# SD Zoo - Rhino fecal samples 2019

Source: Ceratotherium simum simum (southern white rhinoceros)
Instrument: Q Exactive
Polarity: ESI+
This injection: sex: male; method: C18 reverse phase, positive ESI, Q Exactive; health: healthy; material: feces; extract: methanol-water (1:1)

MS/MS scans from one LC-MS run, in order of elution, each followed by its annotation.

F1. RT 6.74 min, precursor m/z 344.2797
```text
326.269 Th / 17 = C19H36NO3+ (H2O lost)
271.114 Th / 6
121.101 Th / 9 = C9H13+
111.117 Th / 8 = C8H15+
109.101 Th / 6 = C8H13+
97.101 Th / 8 = C7H13+
95.086 Th / 10 = C7H11+
91.870 Th / 5
83.086 Th / 10 = C6H11+
81.070 Th / 11 = C6H9+
76.040 Th / 100 = C2H6NO2+
69.070 Th / 11 = C5H9+
57.070 Th / 8 = C4H9+
55.055 Th / 4 = C4H7+
```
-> Composition C19H38NO4+; not identified further. Likely class: Carboxylic acids and derivatives. Estimated probability 1.00.

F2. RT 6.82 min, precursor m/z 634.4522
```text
291.232 Th / 28 = C19H31O2+
247.206 Th / 22 = C17H27O+
177.112 Th / 15 = C8H17O4+
165.091 Th / 9 = C10H13O2+
149.096 Th / 6 = C10H13O+
147.080 Th / 9 = C10H11O+
133.086 Th / 64 = C6H13O3+
131.070 Th / 5 = C6H11O3+
121.065 Th / 20 = C8H9O+
89.060 Th / 100 = C4H9O2+
87.044 Th / 19 = C4H7O2+
85.101 Th / 20 = C6H13+
71.086 Th / 36 = C5H11+
57.070 Th / 16 = C4H9+
```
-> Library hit: Nonoxynol-9; C33H60O10; [M+NH4]+; C(COCCOCCOCCOCCOc1ccc(CCCCCCCCC)cc1)OCCOCCOCCOCCO. Class: Benzenoids > Phenol ethers.

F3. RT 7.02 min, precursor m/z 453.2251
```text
453.225 Th / 85 = C25H34NaO6+ (precursor)
206.021 Th / 3
204.036 Th / 6
203.032 Th / 100 = C9H8NaO4+
189.164 Th / 4
181.050 Th / 8 = C9H9O4+
170.188 Th / 3
163.040 Th / 4
123.043 Th / 3
```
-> Ion C25H34NaO6+, likely [M+Na]+ of C25H34O6; structure open. Estimated probability 0.98.
Candidates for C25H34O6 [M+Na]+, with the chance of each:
Myrothecisin C, CC(=O)OC1CC=C2C(CCC(C)C2(C)Cc2c(O)cc(CO)c(C=O)c2O)C1(C)C, p=0.16
Stachybotrysin B, CC(=O)OC1CCC2(C)C(CCC(C)C23Cc2c(O)cc(CO)c(C=O)c2O3)C1(C)C, p=0.09
Hongoquercin B, CC(=O)OC1CCC2(C)C3Cc4c(cc(C)c(C(=O)O)c4O)OC3(C)CCC2C1(C)C, p=0.05
something else, p=0.70

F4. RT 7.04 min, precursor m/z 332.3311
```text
332.332 Th / 100 = C23H42N+ (precursor)
240.269 Th / 30 = C16H34N+ (C7H8 lost)
113.091 Th / 4
91.054 Th / 75 = C7H7+
58.066 Th / 19 = C3H8N+
```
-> Benzyl-dimethyl-tetradecylammonium, CCCCCCCCCCCCCC[N+](C)(C)Cc1ccccc1 or a close isomer (C23H42N, [M]+). Likely class: Benzene and substituted derivatives. Estimated probability 0.96.
Candidates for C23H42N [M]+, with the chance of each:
Benzyl-dimethyl-tetradecylammonium, CCCCCCCCCCCCCC[N+](C)(C)Cc1ccccc1, p=0.96
something else, p=0.04

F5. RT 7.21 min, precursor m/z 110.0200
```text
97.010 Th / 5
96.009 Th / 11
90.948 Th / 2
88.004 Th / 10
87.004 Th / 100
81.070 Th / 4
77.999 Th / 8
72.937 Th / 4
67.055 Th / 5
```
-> No confident match or formula.

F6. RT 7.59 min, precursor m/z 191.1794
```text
191.180 Th / 100 = C14H23+ (precursor)
149.132 Th / 7 = C11H17+ (C3H6 lost)
135.117 Th / 44 = C10H15+ (C4H8 lost)
133.065 Th / 5
121.101 Th / 61 = C9H13+ (C5H10 lost)
109.101 Th / 21 = C8H13+ (C6H10 lost)
107.085 Th / 30 = C8H11+ (C6H12 lost)
97.101 Th / 7 = C7H13+ (C7H10 lost)
95.086 Th / 42 = C7H11+ (C7H12 lost)
93.070 Th / 15 = C7H9+ (C7H14 lost)
83.086 Th / 12 = C6H11+ (C8H12 lost)
81.070 Th / 8 = C6H9+ (C8H14 lost)
69.070 Th / 14 = C5H9+ (C9H14 lost)
58.890 Th / 5
```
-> Composition C14H23+; not identified further. Estimated probability 1.00.

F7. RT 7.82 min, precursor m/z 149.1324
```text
149.133 Th / 100 = C11H17+ (precursor)
144.982 Th / 16
121.101 Th / 45 = C9H13+ (C2H4 lost)
121.028 Th / 30
107.086 Th / 83 = C8H11+ (C3H6 lost)
105.033 Th / 31
93.070 Th / 80 = C7H9+ (C4H8 lost)
91.054 Th / 14 = C7H7+ (C4H10 lost)
81.070 Th / 24 = C6H9+ (C5H8 lost)
80.948 Th / 15
79.055 Th / 30 = C6H7+ (C5H10 lost)
67.935 Th / 12
60.893 Th / 9
```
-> Composition C11H17+; not identified further. Estimated probability 1.00.

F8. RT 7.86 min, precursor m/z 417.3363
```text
417.337 Th / 21 = C27H45O3+ (precursor)
400.326 Th / 8
399.326 Th / 47
274.225 Th / 16
273.221 Th / 100 = C19H29O+ (C8H16O2 lost)
256.215 Th / 13
255.211 Th / 91 = C19H27+ (C8H18O3 lost)
173.132 Th / 9 = C13H17+
161.133 Th / 14 = C12H17+
159.117 Th / 10 = C12H15+
147.117 Th / 12 = C11H15+
145.101 Th / 7 = C11H13+
97.065 Th / 11 = C6H9O+
69.070 Th / 10 = C5H9+
```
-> C27H44O3, [M+H]+: Tigogenin or an isomer (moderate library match). CC1CCC2(OC1)OC1CC3C4CCC5CC(O)CCC5(C)C4CCC3(C)C1C2C. Belongs to Lipids and lipid-like molecules / Prenol lipids.

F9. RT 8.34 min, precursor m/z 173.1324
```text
173.133 Th / 100 = C13H17+ (precursor)
149.940 Th / 17
145.101 Th / 17 = C11H13+ (C2H4 lost)
131.086 Th / 28 = C10H11+ (C3H6 lost)
119.085 Th / 8 = C9H11+ (C4H6 lost)
81.070 Th / 6 = C6H9+ (C7H8 lost)
59.991 Th / 7
57.070 Th / 30 = C4H9+ (C9H8 lost)
```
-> Composition C13H17+; not identified further. Estimated probability 1.00.

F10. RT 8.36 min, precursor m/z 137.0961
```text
137.096 Th / 100 = C9H13O+ (precursor)
128.951 Th / 12
122.073 Th / 9 = C8H10O+•
119.085 Th / 8 = C9H11+ (H2O lost)
110.072 Th / 9
109.101 Th / 21 = C8H13+ (CO lost)
109.065 Th / 9 = C7H9O+ (C2H4 lost)
95.086 Th / 36 = C7H11+ (C2H2O lost)
81.070 Th / 28 = C6H9+ (C3H4O lost)
79.054 Th / 6 = C6H7+ (C3H6O lost)
72.937 Th / 4
67.055 Th / 17 = C5H7+ (C4H6O lost)
61.900 Th / 5
55.935 Th / 9
```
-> Composition C9H13O+; not identified further. Estimated probability 1.00.

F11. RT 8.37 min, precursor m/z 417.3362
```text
417.337 Th / 22 = C27H45O3+ (precursor)
274.225 Th / 10
273.221 Th / 100 = C19H29O+ (C8H16O2 lost)
256.215 Th / 7
255.211 Th / 78 = C19H27+ (C8H18O3 lost)
173.133 Th / 8 = C13H17+
161.133 Th / 16 = C12H17+
159.117 Th / 9 = C12H15+
147.117 Th / 14 = C11H15+
145.101 Th / 5 = C11H13+
115.075 Th / 5 = C6H11O2+
107.085 Th / 4
97.065 Th / 5 = C6H9O+
69.070 Th / 15 = C5H9+
```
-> C27H44O3, seen as [M+H]+. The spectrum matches Tigogenin, CC1CCC2(OC1)OC1CC3C4CCC5CC(O)CCC5(C)C4CCC3(C)C1C2C (MSI level 2). Belongs to Lipids and lipid-like molecules > Prenol lipids.

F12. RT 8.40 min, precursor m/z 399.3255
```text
399.326 Th / 27 = C27H43O2+ (precursor)
381.316 Th / 19 = C27H41O+ (H2O lost)
285.257 Th / 25
256.216 Th / 11
255.211 Th / 100 = C19H27+ (C8H16O2 lost)
217.195 Th / 14 = C16H25+ (C11H18O2 lost)
161.132 Th / 12 = C12H17+
145.101 Th / 9 = C11H13+
135.117 Th / 14 = C10H15+
121.101 Th / 15 = C9H13+
115.075 Th / 10 = C6H11O2+
95.086 Th / 15 = C7H11+
81.070 Th / 10 = C6H9+
69.070 Th / 43 = C5H9+
```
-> Composition C27H43O2+; not identified further. Likely class: Prenol lipids. Estimated probability 1.00.

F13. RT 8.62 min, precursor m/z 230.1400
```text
230.140 Th / 100 = C12H16N5+ (precursor)
189.114 Th / 8 = C10H13N4+ (C2H3N lost)
160.828 Th / 4
148.087 Th / 12 = C8H10N3+ (C4H6N2 lost)
124.087 Th / 11 = C6H10N3+ (C6H6N2 lost)
```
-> Composition C12H16N5+; not identified further. Estimated probability 0.99.

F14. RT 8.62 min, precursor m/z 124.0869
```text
124.087 Th / 100 = C6H10N3+ (precursor)
116.972 Th / 3
108.056 Th / 1 = C5H6N3+ (CH4 lost)
107.060 Th / 2 = C6H7N2+ (NH3 lost)
97.076 Th / 1 = C5H9N2+ (HCN lost)
96.080 Th / 1
95.086 Th / 1
84.056 Th / 1 = C3H6N3+ (C3H4 lost)
84.045 Th / 2
83.061 Th / 6 = C4H7N2+ (C2H3N lost)
82.065 Th / 1 = C5H8N+ (CH2N2 lost)
81.070 Th / 2
67.055 Th / 1 = C5H7+ (CH3N3 lost)
57.935 Th / 1
```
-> Composition C6H10N3+; not identified further. Likely class: Diazines. Estimated probability 1.00.

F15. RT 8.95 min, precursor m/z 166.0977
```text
166.097 Th / 39 = C8H12N3O+ (precursor)
149.023 Th / 10
148.087 Th / 20 = C8H10N3+ (H2O lost)
133.975 Th / 19
125.082 Th / 12
125.071 Th / 10 = C6H9N2O+ (C2H3N lost)
124.087 Th / 100 = C6H10N3+ (C2H2O lost)
123.080 Th / 8
121.101 Th / 7
116.972 Th / 29
115.964 Th / 50
107.061 Th / 14 = C6H7N2+ (C2H5NO lost)
95.086 Th / 7 = C7H11+ (CHN3O lost)
83.060 Th / 9 = C4H7N2+ (C4H5NO lost)
```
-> Ion C8H12N3O+, likely [M+H]+ of C8H11N3O; structure open. Estimated probability 0.93.

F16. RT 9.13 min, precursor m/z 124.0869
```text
124.087 Th / 100 = C6H10N3+ (precursor)
116.972 Th / 1
115.965 Th / 1
107.060 Th / 3 = C6H7N2+ (NH3 lost)
95.086 Th / 1
84.056 Th / 1 = C3H6N3+ (C3H4 lost)
84.045 Th / 1
83.061 Th / 5 = C4H7N2+ (C2H3N lost)
81.070 Th / 1
79.054 Th / 1
67.055 Th / 1 = C5H7+ (CH3N3 lost)
```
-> Composition C6H10N3+; not identified further. Likely class: Diazines. Estimated probability 1.00.

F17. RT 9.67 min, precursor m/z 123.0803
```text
123.080 Th / 100 = C8H11O+ (precursor)
95.086 Th / 7 = C7H11+ (CO lost)
81.070 Th / 7 = C6H9+ (C2H2O lost)
67.055 Th / 6 = C5H7+ (C3H4O lost)
52.963 Th / 2
```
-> Ion C8H11O+, likely [M+H]+ of C8H10O; structure open. Estimated probability 0.96.
Candidates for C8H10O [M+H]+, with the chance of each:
4-Ethylphenol, CCc1ccc(O)cc1, p=0.18
2-Phenylethanol, OCCc1ccccc1, p=0.04
2-Ethylphenol, CCc1ccccc1O, p=0.03
2-Methylbenzyl alcohol, Cc1ccccc1CO, p=0.03
something else, p=0.72

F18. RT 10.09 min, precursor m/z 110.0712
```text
110.071 Th / 100 = C5H8N3+ (precursor)
88.916 Th / 2
83.060 Th / 3 = C4H7N2+ (HCN lost)
81.070 Th / 3
69.045 Th / 8 = C3H5N2+ (C2H3N lost)
68.050 Th / 4 = C4H6N+ (CH2N2 lost)
```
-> Composition C5H8N3+; not identified further. Estimated probability 1.00.

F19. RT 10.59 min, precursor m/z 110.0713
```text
110.071 Th / 100 = C5H8N3+ (precursor)
93.070 Th / 2
93.045 Th / 5 = C5H5N2+ (NH3 lost)
86.965 Th / 2
83.061 Th / 4 = C4H7N2+ (HCN lost)
82.065 Th / 3
81.070 Th / 2
69.045 Th / 6 = C3H5N2+ (C2H3N lost)
67.055 Th / 3
56.050 Th / 2 = C3H6N+ (C2H2N2 lost)
```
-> Composition C5H8N3+; not identified further. Estimated probability 1.00.

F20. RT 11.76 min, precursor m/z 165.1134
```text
165.114 Th / 45 = C8H13N4+ (precursor)
149.071 Th / 5
148.087 Th / 39 = C8H10N3+ (NH3 lost)
125.071 Th / 8
124.087 Th / 100 = C6H10N3+ (C2H3N lost)
123.092 Th / 7 = C7H11N2+ (CH2N2 lost)
123.081 Th / 3
116.972 Th / 4
115.964 Th / 11
107.060 Th / 27 = C6H7N2+ (C2H6N2 lost)
84.045 Th / 3
83.061 Th / 24 = C4H7N2+ (C4H6N2 lost)
71.886 Th / 3
59.061 Th / 4 = C2H7N2+ (C6H6N2 lost)
```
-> Composition C8H13N4+; not identified further. Estimated probability 1.00.

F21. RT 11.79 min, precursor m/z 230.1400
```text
230.140 Th / 100 = C12H16N5+ (precursor)
212.128 Th / 1
211.126 Th / 2
190.098 Th / 1
189.114 Th / 5 = C10H13N4+ (C2H3N lost)
172.087 Th / 3 = C10H10N3+ (C2H6N2 lost)
149.082 Th / 1 = C7H9N4+ (C5H7N lost)
149.071 Th / 3
148.087 Th / 22 = C8H10N3+ (C4H6N2 lost)
124.087 Th / 6 = C6H10N3+ (C6H6N2 lost)
112.006 Th / 1
107.060 Th / 4 = C6H7N2+ (C6H9N3 lost)
82.065 Th / 2 = C5H8N+ (C7H8N4 lost)
58.066 Th / 2 = C3H8N+ (C9H8N4 lost)
```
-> Ion C12H16N5+, likely [M+H]+ of C12H15N5; structure open. Likely class: Diazines. Estimated probability 0.91.
Candidates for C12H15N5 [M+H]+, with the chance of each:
Cc1cc(Nc2nc(C)cc(C)n2)nc(C)n1 (in silico), p=0.06
Cc1cc(C)nc(Nc2nc(C)cc(C)n2)n1, p=0.05
Cc1cc(Nc2cc(C)nc(C)n2)nc(C)n1, p=0.04
something else, p=0.85

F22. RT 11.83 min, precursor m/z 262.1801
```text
262.180 Th / 100 = C16H24NO2+ (precursor)
245.154 Th / 3 = C16H21O2+ (NH3 lost)
206.119 Th / 1
205.123 Th / 2 = C13H17O2+ (C3H7N lost)
189.091 Th / 7 = C12H13O2+ (C4H11N lost)
181.003 Th / 1
165.091 Th / 3 = C10H13O2+ (C6H11N lost)
164.107 Th / 2 = C10H14NO+ (C6H10O lost)
149.060 Th / 3 = C9H9O2+ (C7H15N lost)
147.080 Th / 1 = C10H11O+ (C6H13NO lost)
144.983 Th / 1
124.087 Th / 1
58.066 Th / 26 = C3H8N+
57.070 Th / 8 = C4H9+
```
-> Composition C16H24NO2+; not identified further. Estimated probability 1.00.

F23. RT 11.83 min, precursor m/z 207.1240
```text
207.124 Th / 32 = C10H15N4O+ (precursor)
190.097 Th / 14 = C10H12N3O+ (NH3 lost)
189.114 Th / 6 = C10H13N4+ (H2O lost)
166.117 Th / 5
166.098 Th / 25 = C8H12N3O+ (C2H3N lost)
165.114 Th / 100 = C8H13N4+ (C2H2O lost)
149.090 Th / 7
148.087 Th / 74 = C8H10N3+ (C2H5NO lost)
124.087 Th / 54 = C6H10N3+ (C4H5NO lost)
107.060 Th / 48 = C6H7N2+ (C4H8N2O lost)
83.061 Th / 29 = C4H7N2+ (C6H8N2O lost)
80.948 Th / 15
59.061 Th / 22 = C2H7N2+ (C8H8N2O lost)
58.066 Th / 5 = C3H8N+ (C7H7N3O lost)
```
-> Composition C10H15N4O+; not identified further. Estimated probability 0.99.

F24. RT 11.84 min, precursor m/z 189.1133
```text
189.114 Th / 100 = C10H13N4+ (precursor)
172.087 Th / 8 = C10H10N3+ (NH3 lost)
149.071 Th / 2
148.087 Th / 61 = C8H10N3+ (C2H3N lost)
107.060 Th / 50 = C6H7N2+ (C4H6N2 lost)
66.034 Th / 6 = C4H4N+ (C6H9N3 lost)
```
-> Composition C10H13N4+; not identified further. May be an in-source fragment. Estimated probability 0.99.

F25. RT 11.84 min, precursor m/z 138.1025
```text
138.103 Th / 100 = C7H12N3+ (precursor)
132.959 Th / 2
128.951 Th / 1
122.071 Th / 2 = C6H8N3+ (CH4 lost)
121.076 Th / 4 = C7H9N2+ (NH3 lost)
121.051 Th / 1
113.964 Th / 2
111.091 Th / 1 = C6H11N2+ (HCN lost)
98.060 Th / 2
97.076 Th / 5 = C5H9N2+ (C2H3N lost)
80.050 Th / 1 = C5H6N+ (C2H6N2 lost)
69.045 Th / 1 = C3H5N2+ (C4H7N lost)
57.045 Th / 2 = C2H5N2+ (C5H7N lost)
56.050 Th / 1 = C3H6N+ (C4H6N2 lost)
```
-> Composition C7H12N3+; not identified further. Estimated probability 1.00.

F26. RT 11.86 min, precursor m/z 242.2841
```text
242.284 Th / 100 = C16H36N+ (precursor)
217.012 Th / 2
184.889 Th / 4
181.174 Th / 1
168.917 Th / 2
130.159 Th / 9 = C8H20N+ (C8H16 lost)
79.045 Th / 1
74.097 Th / 2 = C4H12N+ (C12H24 lost)
71.086 Th / 16 = C5H11+ (C11H25N lost)
57.070 Th / 13 = C4H9+ (C12H27N lost)
```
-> Composition C16H36N+; not identified further. Likely class: Organonitrogen compounds. Estimated probability 1.00.

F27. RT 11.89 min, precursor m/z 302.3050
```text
302.306 Th / 100 = C18H40NO2+ (precursor)
257.848 Th / 6
256.264 Th / 9 = C16H34NO+ (C2H6O lost)
230.248 Th / 7 = C14H32NO+ (C4H8O lost)
134.037 Th / 7
102.091 Th / 8
88.076 Th / 17
81.909 Th / 5
73.029 Th / 14 = C3H5O2+
```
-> Composition C18H40NO2+; not identified further. Estimated probability 1.00.
